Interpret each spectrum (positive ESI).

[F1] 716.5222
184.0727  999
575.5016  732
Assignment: The ion is C39H75NO8P+.
Assigned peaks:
  184.0727 = C5H15NO4P+
  575.5016 = C37H67O4+

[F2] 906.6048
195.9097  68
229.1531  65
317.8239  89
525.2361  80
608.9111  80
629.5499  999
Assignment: Fragments are those of a phosphatidylinositol. Mass fits PI 38:3, C47H85O13P, as [M+NH4]+.
Assigned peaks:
  629.5499 = C41H73O4+

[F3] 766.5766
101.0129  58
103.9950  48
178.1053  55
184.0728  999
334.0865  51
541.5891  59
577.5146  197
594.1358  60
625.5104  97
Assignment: Level 3: PC O-36:5 | C44H80NO7P | [M+H]+.
Assigned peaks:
  184.0728 = C5H15NO4P+
  577.5146 = C37H69O4+

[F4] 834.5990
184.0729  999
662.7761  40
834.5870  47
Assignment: Fragments are those of a phosphatidylcholine. Mass fits PC 40:6, C48H84NO8P, as [M+H]+.
Assigned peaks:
  184.0729 = C5H15NO4P+

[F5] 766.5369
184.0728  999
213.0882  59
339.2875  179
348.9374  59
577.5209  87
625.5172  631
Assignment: The ion is C43H77NO8P+. Likely class: Glycerophospholipids.
Assigned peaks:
  184.0728 = C5H15NO4P+
  213.0882 = C7H18O5P+
  339.2875 = C21H39O3+
  625.5172 = C41H69O4+

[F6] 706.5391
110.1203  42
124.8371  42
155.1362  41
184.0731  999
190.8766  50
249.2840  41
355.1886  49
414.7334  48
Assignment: Fragments are those of a phosphatidylcholine. Mass fits PC 30:0, C38H76NO8P, as [M+H]+.
Assigned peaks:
  184.0731 = C5H15NO4P+

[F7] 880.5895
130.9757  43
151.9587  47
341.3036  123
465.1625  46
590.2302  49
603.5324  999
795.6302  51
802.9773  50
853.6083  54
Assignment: Level 3: PI 36:2 | C45H83O13P | [M+NH4]+.
Assigned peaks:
  341.3036 = C21H41O3+
  603.5324 = C39H71O4+

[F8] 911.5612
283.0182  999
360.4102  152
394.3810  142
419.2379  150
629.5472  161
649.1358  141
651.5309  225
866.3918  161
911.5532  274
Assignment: Lipid PI 38:3 (C47H85O13P, [M+Na]+); chains and positions are not fixed.
Assigned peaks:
  283.0182 = C6H13NaO9P+
  911.5532 = C47H85NaO13P+ precursor

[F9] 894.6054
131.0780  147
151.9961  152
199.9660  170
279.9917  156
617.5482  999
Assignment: PI 37:2, C46H85O13P, [M+NH4]+; phosphatidylinositol by its class-specific fragments.
Assigned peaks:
  199.9660 = C2H2NO10+
  617.5482 = C40H73O4+

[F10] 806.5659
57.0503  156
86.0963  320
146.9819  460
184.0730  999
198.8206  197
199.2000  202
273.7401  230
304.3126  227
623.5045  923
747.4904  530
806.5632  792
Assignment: The ion is C44H82NNaO8P+.
Assigned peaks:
  86.0963 = C5H12N+
  146.9819 = C2H5NaO4P+
  623.5045 = C41H67O4+
  747.4904 = C41H73NaO8P+
  806.5632 = C44H82NNaO8P+ precursor

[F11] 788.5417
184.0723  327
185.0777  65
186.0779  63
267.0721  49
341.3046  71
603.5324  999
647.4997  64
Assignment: [M+H]+ of PS 36:2, C42H78NO10P (rule-based lipid annotation).
Assigned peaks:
  341.3046 = C21H41O3+
  603.5324 = C39H71O4+
  647.4997 = C36H72O7P+

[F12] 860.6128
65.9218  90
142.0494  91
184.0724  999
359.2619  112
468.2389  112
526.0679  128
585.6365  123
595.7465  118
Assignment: phosphatidylcholine; PC 42:7; C50H86NO8P; [M+H]+.
Assigned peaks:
  142.0494 = C6H8NO3+
  184.0724 = C5H15NO4P+

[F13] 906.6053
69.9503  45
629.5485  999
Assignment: Level 3: PI 38:3 | C47H85O13P | [M+NH4]+.
Assigned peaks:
  629.5485 = C41H73O4+

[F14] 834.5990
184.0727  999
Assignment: Fragments are those of a phosphatidylcholine. Mass fits PC 40:6, C48H84NO8P, as [M+H]+.
Assigned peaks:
  184.0727 = C5H15NO4P+

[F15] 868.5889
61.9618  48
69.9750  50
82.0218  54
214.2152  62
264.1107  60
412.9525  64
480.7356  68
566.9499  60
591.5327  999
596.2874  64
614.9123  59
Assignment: Lipid: PI 35:1 (C44H83O13P, [M+NH4]+).
Assigned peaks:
  214.2152 = C13H28NO+
  591.5327 = C38H71O4+

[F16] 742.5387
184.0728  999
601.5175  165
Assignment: The ion is C41H77NO8P+.
Assigned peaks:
  184.0728 = C5H15NO4P+
  601.5175 = C39H69O4+

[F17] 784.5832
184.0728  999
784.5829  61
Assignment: C44H83NO8P+; most likely C44H82NO8P as [M+H]+. No structure assigned.
Assigned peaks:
  184.0728 = C5H15NO4P+
  784.5829 = C44H83NO8P+ precursor

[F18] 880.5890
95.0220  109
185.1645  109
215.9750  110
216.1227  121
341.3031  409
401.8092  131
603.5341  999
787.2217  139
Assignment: phosphatidylinositol; PI 36:2; C45H83O13P; [M+NH4]+.
Assigned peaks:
  216.1227 = C10H18NO4+
  341.3031 = C21H41O3+
  603.5341 = C39H71O4+

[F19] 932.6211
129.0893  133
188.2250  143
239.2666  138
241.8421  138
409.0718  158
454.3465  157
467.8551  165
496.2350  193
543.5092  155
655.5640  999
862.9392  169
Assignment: Lipid: PI 40:4 (C49H87O13P, [M+NH4]+).
Assigned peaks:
  454.3465 = C33H44N+
  496.2350 = C29H37O5P+•
  655.5640 = C43H75O4+

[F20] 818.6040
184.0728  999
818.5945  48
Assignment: [M+H]+ of PC O-40:7, C48H84NO7P (rule-based lipid annotation).
Assigned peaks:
  184.0728 = C5H15NO4P+
  818.5945 = C48H85NO7P+ precursor

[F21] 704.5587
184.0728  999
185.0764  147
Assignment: ether phosphatidylcholine; PC O-31:1; C39H78NO7P; [M+H]+.
Assigned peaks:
  184.0728 = C5H15NO4P+

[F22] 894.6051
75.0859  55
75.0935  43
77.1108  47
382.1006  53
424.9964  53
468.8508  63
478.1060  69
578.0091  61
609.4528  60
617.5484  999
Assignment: [M+NH4]+ of PI 37:2, C46H85O13P (rule-based lipid annotation).
Assigned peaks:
  609.4528 = C32H65O10+
  617.5484 = C40H73O4+

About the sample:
Species: Homo sapiens
Instrument: Thermo Q Exactive Orbitrap
Extract: butanol-methanol 1:1
Material: prostate cancer cells
Strain: CWR22res
Genotype: THEM6 overexpression
This injection: condition: CWR22res_T6_OE; chromatography: Reversed phase; Acquity CSH C18 (100 x 2.1mm, 1.7um)
Data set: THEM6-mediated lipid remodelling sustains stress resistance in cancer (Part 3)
